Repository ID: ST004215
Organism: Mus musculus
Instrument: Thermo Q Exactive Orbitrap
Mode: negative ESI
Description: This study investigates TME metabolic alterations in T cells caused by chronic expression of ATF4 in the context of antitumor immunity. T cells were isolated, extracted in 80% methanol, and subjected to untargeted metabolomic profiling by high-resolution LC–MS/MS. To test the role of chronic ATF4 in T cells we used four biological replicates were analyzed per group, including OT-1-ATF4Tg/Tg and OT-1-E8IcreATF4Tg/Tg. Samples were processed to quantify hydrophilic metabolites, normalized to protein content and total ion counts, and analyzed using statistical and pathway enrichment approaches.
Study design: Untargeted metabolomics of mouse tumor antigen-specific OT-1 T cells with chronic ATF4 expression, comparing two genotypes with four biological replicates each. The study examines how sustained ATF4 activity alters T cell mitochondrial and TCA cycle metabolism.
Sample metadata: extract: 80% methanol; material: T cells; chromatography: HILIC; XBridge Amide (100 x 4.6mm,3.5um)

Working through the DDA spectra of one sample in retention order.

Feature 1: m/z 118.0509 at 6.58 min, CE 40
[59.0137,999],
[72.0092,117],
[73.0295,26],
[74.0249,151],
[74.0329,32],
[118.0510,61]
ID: Ion C4H8NO3-, likely [M-H]- of C4H9NO3; structure open. Class: Carboxylic acids and derivatives. (p = 0.95).
Peak formulas, by exact mass: 59.0137 C2H3O2- | 72.0092 C2H2NO2- | 74.0249 C2H4NO2- | 118.0510 precursor
Structure candidates for C4H9NO3 [M-H]-, most likely first: threonine, CC(O)C(N)C(=O)O: 0.22 | N-hydroxy-N-(2-hydroxyethyl)acetamide, CC(=O)N(O)CCO: 0.09 | .gamma.-Amino-.beta.-hydroxybutyric acid, NCC(O)CC(=O)O: 0.08 | N-ethoxy-N-hydroxyacetamide, CCON(O)C(C)=O: 0.08 | N-hydroxy-N-(1-hydroxyethyl)acetamide, CC(=O)N(O)C(C)O: 0.05 | not listed: 0.48

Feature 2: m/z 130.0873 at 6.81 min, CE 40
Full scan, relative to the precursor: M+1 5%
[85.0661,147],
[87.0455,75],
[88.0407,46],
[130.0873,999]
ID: Composition C6H12NO2-; not identified further. (p = 0.99).
Peak formulas, by exact mass: 85.0661 C5H9O- | 87.0455 C4H7O2- | 88.0407 C3H6NO2- | 130.0873 precursor

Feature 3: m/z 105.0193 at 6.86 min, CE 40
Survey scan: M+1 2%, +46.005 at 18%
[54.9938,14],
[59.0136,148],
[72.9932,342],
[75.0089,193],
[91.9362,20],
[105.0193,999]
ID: Composition C3H5O4-; not identified further. (p = 1.00).
Peak formulas, by exact mass: 59.0136 C2H3O2- | 72.9932 C2HO3- | 75.0089 C2H3O3- | 105.0193 precursor

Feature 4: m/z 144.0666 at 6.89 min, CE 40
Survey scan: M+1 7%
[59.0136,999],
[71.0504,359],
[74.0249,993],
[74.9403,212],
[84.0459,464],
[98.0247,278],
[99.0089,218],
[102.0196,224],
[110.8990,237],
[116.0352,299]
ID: Composition C6H10NO3-; not identified further. (p = 0.99).
Peak formulas, by exact mass: 59.0136 C2H3O2- | 71.0504 C4H7O- | 74.0249 C2H4NO2- | 84.0459 C4H6NO- | 98.0247 C4H4NO2- | 99.0089 C4H3O3- | 102.0196 C3H4NO3- | 116.0352 C4H6NO3-

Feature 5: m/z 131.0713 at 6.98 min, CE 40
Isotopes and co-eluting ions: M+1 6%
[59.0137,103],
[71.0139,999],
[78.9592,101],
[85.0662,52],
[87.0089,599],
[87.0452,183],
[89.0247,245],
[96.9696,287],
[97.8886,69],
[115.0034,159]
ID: Composition C6H11O3-; not identified further. (p = 1.00).
Peak formulas, by exact mass: 59.0137 C2H3O2- | 71.0139 C3H3O2- | 85.0662 C5H9O- | 87.0089 C3H3O3- | 87.0452 C4H7O2- | 89.0247 C3H5O3-

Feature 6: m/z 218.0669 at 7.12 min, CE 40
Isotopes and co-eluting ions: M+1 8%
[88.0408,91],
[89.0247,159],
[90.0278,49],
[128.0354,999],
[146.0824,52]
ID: Ion C8H12NO6-, likely [M-H]- of C8H13NO6; structure open. Class: Carboxylic acids and derivatives. (p = 0.99).
Peak formulas, by exact mass: 88.0408 C3H6NO2- | 89.0247 C3H5O3- | 128.0354 C5H6NO3- | 146.0824 C6H12NO3-
Structure candidates for C8H13NO6 [M-H]-, most likely first: N-lactoylglutamic acid, CC(O)C(=O)NC(CCC(=O)O)C(=O)O: 0.39 | not listed: 0.61

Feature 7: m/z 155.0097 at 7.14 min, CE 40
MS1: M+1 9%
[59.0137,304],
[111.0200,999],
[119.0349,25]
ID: Ion C5H3N2O4-, likely [M-H]- of C5H4N2O4; structure open. (p = 0.99).
Peak formulas, by exact mass: 59.0137 C2H3O2- | 111.0200 C4H3N2O2-
Structure candidates for C5H4N2O4 [M-H]-, most likely first: Orotic acid, O=C(O)c1cc(O)nc(O)n1: 0.34 | not listed: 0.66

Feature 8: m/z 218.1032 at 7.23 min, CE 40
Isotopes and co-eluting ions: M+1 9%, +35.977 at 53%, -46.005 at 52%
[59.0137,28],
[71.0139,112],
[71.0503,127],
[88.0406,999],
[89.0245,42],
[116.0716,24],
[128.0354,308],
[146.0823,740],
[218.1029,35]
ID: Level 2: pantothenic acid | C9H17NO5 | [M-H]- | C(CNC(=O)C(O)C(C)(C)CO)C(=O)O. (Organooxygen compounds).
Peak formulas, by exact mass: 59.0137 C2H3O2- acetate or sugar cross-ring ion | 71.0139 C3H3O2- | 71.0503 C4H7O- from *C(C)(C)CO | 88.0406 C3H6NO2- | 116.0716 C5H10NO2- | 146.0823 C6H12NO3- from *NC(=O)C(O)C(C)(C)CO | 218.1029 precursor

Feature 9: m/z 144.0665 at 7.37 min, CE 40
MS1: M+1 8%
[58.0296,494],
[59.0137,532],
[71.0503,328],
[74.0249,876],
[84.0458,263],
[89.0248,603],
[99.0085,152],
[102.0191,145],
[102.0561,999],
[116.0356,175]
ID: Composition C6H10NO3-; not identified further. Class: Carboxylic acids and derivatives. (p = 1.00).
Peak formulas, by exact mass: 58.0296 C2H4NO- | 59.0137 C2H3O2- | 71.0503 C4H7O- | 74.0249 C2H4NO2- | 84.0458 C4H6NO- | 89.0248 C3H5O3- | 99.0085 C4H3O3- | 102.0191 C3H4NO3- | 102.0561 C4H8NO2- | 116.0356 C4H6NO3-

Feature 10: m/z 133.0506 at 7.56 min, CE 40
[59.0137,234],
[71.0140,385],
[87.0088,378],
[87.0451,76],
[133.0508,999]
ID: Composition C5H9O4-; not identified further. (p = 0.99).
Peak formulas, by exact mass: 59.0137 C2H3O2- | 71.0140 C3H3O2- | 87.0088 C3H3O3- | 87.0451 C4H7O2- | 133.0508 precursor

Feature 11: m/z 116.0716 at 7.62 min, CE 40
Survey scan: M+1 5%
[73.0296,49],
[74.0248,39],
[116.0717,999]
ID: Composition C5H10NO2-; not identified further. Class: Carboxylic acids and derivatives. (p = 1.00).
Peak formulas, by exact mass: 73.0296 C3H5O2- | 74.0248 C2H4NO2- | 116.0717 precursor

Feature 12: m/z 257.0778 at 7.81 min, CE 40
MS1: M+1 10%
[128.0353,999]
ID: Composition C10H13N2O6-; not identified further. Class: Carboxylic acids and derivatives. (p = 0.98).
Peak formulas, by exact mass: 128.0353 C5H6NO3-

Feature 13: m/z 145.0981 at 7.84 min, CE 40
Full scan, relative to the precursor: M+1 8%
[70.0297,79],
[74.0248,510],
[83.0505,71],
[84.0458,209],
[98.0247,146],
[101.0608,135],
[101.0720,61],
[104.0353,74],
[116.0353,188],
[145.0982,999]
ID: Ion C6H13N2O2-, likely [M-H]- of C6H14N2O2; structure open. (p = 0.94).
Peak formulas, by exact mass: 70.0297 C3H4NO- | 74.0248 C2H4NO2- | 83.0505 C5H7O- | 84.0458 C4H6NO- | 101.0608 C5H9O2- | 101.0720 C4H9N2O- | 145.0982 precursor

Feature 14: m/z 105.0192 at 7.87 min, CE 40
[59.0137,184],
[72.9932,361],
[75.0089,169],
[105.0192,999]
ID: Composition C3H5O4-; not identified further. (p = 1.00).
Peak formulas, by exact mass: 59.0137 C2H3O2- | 72.9932 C2HO3- | 75.0089 C2H3O3- | 105.0192 precursor

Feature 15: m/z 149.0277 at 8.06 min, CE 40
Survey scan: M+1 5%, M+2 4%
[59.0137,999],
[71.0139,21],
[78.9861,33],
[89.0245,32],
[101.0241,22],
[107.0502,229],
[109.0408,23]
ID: Composition C5H9O3S-; not identified further. (p = 0.99).
Peak formulas, by exact mass: 59.0137 C2H3O2-

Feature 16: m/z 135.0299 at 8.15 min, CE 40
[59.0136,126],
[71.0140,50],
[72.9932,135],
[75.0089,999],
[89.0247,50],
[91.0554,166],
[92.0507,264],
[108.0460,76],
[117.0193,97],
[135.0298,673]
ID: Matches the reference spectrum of Threonic acid. Formula C4H8O5, ion [M-H]-, structure O=C(O)C(O)C(O)CO. Class: Organooxygen compounds.
Peak formulas, by exact mass: 59.0136 C2H3O2- acetate or sugar cross-ring ion | 71.0140 C3H3O2- | 72.9932 C2HO3- | 75.0089 C2H3O3- | 89.0247 C3H5O3- | 117.0193 C4H5O4- | 135.0298 precursor

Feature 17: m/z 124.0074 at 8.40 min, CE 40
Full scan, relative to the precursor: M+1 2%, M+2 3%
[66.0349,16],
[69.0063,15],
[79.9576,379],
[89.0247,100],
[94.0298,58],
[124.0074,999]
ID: Taurine, NCCS(=O)(=O)O or a close isomer (C2H7NO3S, [M-H]-). Class: Organic sulfonic acids and derivatives. (p = 0.92).
Structure candidates for C2H7NO3S [M-H]-, most likely first: Taurine, NCCS(=O)(=O)O: 0.49 | not listed: 0.51

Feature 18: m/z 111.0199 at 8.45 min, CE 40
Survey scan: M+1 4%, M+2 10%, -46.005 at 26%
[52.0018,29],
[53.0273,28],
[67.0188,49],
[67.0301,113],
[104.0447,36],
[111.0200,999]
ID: Composition C4H3N2O2-; not identified further. (p = 1.00).
Peak formulas, by exact mass: 67.0301 C3H3N2- | 111.0200 precursor

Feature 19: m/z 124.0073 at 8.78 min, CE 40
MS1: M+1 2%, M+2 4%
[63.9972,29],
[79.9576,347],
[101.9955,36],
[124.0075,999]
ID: Ion C2H6NO3S-, likely [M-H]- of C2H7NO3S; structure open. (p = 0.97).
Structure candidates for C2H7NO3S [M-H]-, most likely first: Taurine, NCCS(=O)(=O)O: 0.48 | not listed: 0.52

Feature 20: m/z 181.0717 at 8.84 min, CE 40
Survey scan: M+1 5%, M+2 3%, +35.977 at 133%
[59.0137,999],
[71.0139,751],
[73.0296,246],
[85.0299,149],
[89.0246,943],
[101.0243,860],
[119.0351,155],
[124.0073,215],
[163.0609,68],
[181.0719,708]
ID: Tentative: Mannitol (C6H14O6, [M-H]-), OCC(O)C(O)C(O)C(O)CO, or a close isomer. Class: Organic oxygen compounds / Organooxygen compounds.
Peak formulas, by exact mass: 59.0137 C2H3O2- | 71.0139 C3H3O2- | 73.0296 C3H5O2- | 85.0299 C4H5O2- | 89.0246 C3H5O3- | 101.0243 C4H5O3- | 119.0351 C4H7O4- | 163.0609 C6H11O5- | 181.0719 precursor
